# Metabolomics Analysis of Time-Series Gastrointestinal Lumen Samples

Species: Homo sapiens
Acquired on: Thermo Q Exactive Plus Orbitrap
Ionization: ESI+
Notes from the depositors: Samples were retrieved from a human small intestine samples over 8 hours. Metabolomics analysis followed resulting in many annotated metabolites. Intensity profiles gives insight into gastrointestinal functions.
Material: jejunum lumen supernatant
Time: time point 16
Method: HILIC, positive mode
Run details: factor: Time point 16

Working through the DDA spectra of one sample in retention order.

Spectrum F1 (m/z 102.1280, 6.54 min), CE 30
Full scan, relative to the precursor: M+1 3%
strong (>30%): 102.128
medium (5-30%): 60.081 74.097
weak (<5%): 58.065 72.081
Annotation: Ion formula C6H16N+; adduct and structure open. Likely class: Organonitrogen compounds. (p = 1.00).
Assigned peaks: m/z 58.065 C3H8N+; m/z 60.081 C3H10N+; m/z 72.081 C4H10N+; m/z 74.097 C4H12N+; m/z 102.128 C6H16N+ precursor

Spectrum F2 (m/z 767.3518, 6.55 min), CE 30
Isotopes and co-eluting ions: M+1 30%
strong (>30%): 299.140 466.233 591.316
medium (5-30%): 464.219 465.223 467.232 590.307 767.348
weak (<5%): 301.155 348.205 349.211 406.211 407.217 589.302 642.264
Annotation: Unassigned.

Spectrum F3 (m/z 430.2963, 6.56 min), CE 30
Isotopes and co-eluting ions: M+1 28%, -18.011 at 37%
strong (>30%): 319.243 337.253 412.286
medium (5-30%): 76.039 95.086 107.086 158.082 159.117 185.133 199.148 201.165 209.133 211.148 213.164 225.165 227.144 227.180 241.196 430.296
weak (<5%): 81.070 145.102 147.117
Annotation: Ion formula C26H40NO4+; adduct and structure open. Likely class: Steroids and steroid derivatives. (p = 1.00).
Assigned peaks: m/z 76.039 C2H6NO2+; m/z 81.070 C6H9+; m/z 95.086 C7H11+; m/z 107.086 C8H11+; m/z 145.102 C11H13+; m/z 147.117 C11H15+; m/z 158.082 C7H12NO3+; m/z 159.117 C12H15+; m/z 185.133 C14H17+; m/z 199.148 C15H19+; m/z 201.165 C15H21+; m/z 209.133 C16H17+; m/z 211.148 C16H19+; m/z 213.164 C16H21+; m/z 225.165 C17H21+; m/z 227.144 C16H19O+; m/z 227.180 C17H23+; m/z 241.196 C18H25+; m/z 319.243 C24H31+; m/z 337.253 C24H33O+; m/z 412.286 C26H38NO3+; m/z 430.296 C26H40NO4+ precursor

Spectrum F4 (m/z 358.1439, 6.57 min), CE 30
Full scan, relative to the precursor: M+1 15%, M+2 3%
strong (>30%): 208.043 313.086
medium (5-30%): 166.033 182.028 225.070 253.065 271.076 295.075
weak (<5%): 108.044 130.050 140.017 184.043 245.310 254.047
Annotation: Best ion formula, uncertain: C15H24N3O5S+. (p = 0.70).
Assigned peaks: m/z 140.017 C6H6NOS+; m/z 166.033 C8H8NOS+; m/z 182.028 C8H8NO2S+; m/z 208.043 C10H10NO2S+; m/z 225.070 C10H13N2O2S+; m/z 253.065 C11H13N2O3S+; m/z 271.076 C11H15N2O4S+; m/z 295.075 C13H15N2O4S+; m/z 313.086 C13H17N2O5S+
Candidates for C15H20N2O5S [M+NH4]+, with the chance of each: CCOC(=O)C(CSc1cc(NC(C)=O)ccc1O)NC(C)=O (in silico) 11%; not listed 89%

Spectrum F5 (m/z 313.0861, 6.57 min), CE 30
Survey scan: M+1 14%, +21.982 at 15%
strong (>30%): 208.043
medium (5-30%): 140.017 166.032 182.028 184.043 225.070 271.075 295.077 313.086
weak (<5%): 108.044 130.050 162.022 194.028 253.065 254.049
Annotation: Ion formula C13H17N2O5S+; adduct and structure open. (p = 1.00).
Assigned peaks: m/z 130.050 C5H8NO3+; m/z 140.017 C6H6NOS+; m/z 162.022 C5H8NO3S+; m/z 166.032 C8H8NOS+; m/z 182.028 C8H8NO2S+; m/z 184.043 C8H10NO2S+; m/z 208.043 C10H10NO2S+; m/z 225.070 C10H13N2O2S+; m/z 253.065 C11H13N2O3S+; m/z 254.049 C11H12NO4S+; m/z 271.075 C11H15N2O4S+; m/z 313.086 C13H17N2O5S+ precursor

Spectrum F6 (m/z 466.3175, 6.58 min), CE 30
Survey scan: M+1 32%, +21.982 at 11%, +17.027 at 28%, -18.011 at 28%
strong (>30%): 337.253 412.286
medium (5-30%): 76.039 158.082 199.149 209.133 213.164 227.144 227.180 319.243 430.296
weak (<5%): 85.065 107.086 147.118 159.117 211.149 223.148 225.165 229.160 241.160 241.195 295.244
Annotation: [M+H]+, C26H43NO6, CC(CCC(=O)NCC(=O)O)C1CCC2C3C(O)CC4CC(O)CCC4(C)C3CC(O)C12C, glycocholic acid [level 2].
Assigned peaks: m/z 76.039 C2H6NO2+; m/z 85.065 C5H9O+; m/z 107.086 C8H11+; m/z 147.118 C11H15+; m/z 158.082 C7H12NO3+; m/z 159.117 C12H15+; m/z 199.149 C15H19+; m/z 209.133 C16H17+; m/z 211.149 C16H19+; m/z 213.164 C16H21+; m/z 223.148 C17H19+; m/z 227.144 C16H19O+; m/z 227.180 C17H23+; m/z 229.160 C16H21O+; m/z 241.195 C18H25+; m/z 319.243 C24H31+; m/z 337.253 C24H33O+; m/z 412.286 C26H38NO3+; m/z 430.296 C26H40NO4+

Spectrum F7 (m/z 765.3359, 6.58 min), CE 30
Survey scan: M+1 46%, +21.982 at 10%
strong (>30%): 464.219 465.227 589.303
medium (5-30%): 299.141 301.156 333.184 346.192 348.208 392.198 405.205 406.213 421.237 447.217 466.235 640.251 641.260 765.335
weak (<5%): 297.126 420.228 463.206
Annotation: Unassigned.

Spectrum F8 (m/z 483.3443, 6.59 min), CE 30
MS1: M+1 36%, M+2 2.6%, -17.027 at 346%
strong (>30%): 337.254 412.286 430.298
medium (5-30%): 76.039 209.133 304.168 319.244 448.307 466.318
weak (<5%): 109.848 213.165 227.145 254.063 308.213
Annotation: Tentative: glycocholic acid (C26H43NO6, [M+NH4]+), CC(CCC(=O)NCC(=O)O)C1CCC2C3C(O)CC4CC(O)CCC4(C)C3CC(O)C12C, or a close isomer.
Assigned peaks: m/z 76.039 C2H6NO2+; m/z 209.133 C16H17+; m/z 213.165 C16H21+; m/z 319.244 C24H31+; m/z 337.254 C24H33O+; m/z 412.286 C26H38NO3+

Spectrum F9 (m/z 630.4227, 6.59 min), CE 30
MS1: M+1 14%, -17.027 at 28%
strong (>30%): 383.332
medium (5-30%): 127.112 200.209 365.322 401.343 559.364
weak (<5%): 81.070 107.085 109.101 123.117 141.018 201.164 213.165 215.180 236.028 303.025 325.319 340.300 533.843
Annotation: Unknown.

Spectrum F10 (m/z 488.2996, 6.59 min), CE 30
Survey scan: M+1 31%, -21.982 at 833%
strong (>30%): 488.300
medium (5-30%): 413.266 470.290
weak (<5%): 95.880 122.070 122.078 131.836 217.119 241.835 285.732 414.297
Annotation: [M+Na]+ of C26H43NO6: glycocholic acid, CC(CCC(=O)NCC(=O)O)C1CCC2C3C(O)CC4CC(O)CCC4(C)C3CC(O)C12C, or an isomer much like it. (p = 0.96).
Assigned peaks: m/z 413.266 C24H38NaO4+; m/z 470.290 C26H41NNaO5+; m/z 488.300 C26H43NNaO6+ precursor
Candidates for C26H43NO6 [M+Na]+, with the chance of each: glycocholic acid, CC(CCC(=O)NCC(=O)O)C1CCC2C3C(O)CC4CC(O)CCC4(C)C3CC(O)C12C 35%; glycohyocholic acid, CC(CCC(=O)NCC(=O)O)C1CCC2C3C(O)C(O)C4CC(O)CCC4(C)C3CCC12C 8%; CC(CCC(=O)NCC(=O)O)C1CCC2C3CC(O)C4CC(O)CCC4(C)C3CC(O)C12C 7%; CC(CCC(=O)NCC(=O)O)C1CCC2C3(O)CCC4CC(O)CCC4(C)C3CC(O)C12C 5%; not listed 45%

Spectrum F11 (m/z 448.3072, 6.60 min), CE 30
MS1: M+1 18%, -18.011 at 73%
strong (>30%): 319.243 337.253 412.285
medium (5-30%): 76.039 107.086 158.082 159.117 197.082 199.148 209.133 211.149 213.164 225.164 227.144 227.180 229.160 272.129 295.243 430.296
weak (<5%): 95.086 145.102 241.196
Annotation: Ion formula C26H42NO5+; adduct and structure open. Likely class: Steroids and steroid derivatives. (p = 1.00).
Assigned peaks: m/z 76.039 C2H6NO2+; m/z 95.086 C7H11+; m/z 107.086 C8H11+; m/z 145.102 C11H13+; m/z 158.082 C7H12NO3+; m/z 159.117 C12H15+; m/z 197.082 C10H13O4+; m/z 199.148 C15H19+; m/z 209.133 C16H17+; m/z 211.149 C16H19+; m/z 213.164 C16H21+; m/z 225.164 C17H21+; m/z 227.144 C16H19O+; m/z 227.180 C17H23+; m/z 229.160 C16H21O+; m/z 241.196 C18H25+; m/z 295.243 C22H31+; m/z 319.243 C24H31+; m/z 337.253 C24H33O+; m/z 412.285 C26H38NO3+; m/z 430.296 C26H40NO4+

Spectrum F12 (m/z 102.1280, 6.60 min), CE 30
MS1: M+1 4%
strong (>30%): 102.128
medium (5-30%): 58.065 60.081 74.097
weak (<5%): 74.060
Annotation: Ion formula C6H16N+; adduct and structure open. (p = 1.00).
Assigned peaks: m/z 58.065 C3H8N+; m/z 60.081 C3H10N+; m/z 74.097 C4H12N+; m/z 102.128 C6H16N+ precursor
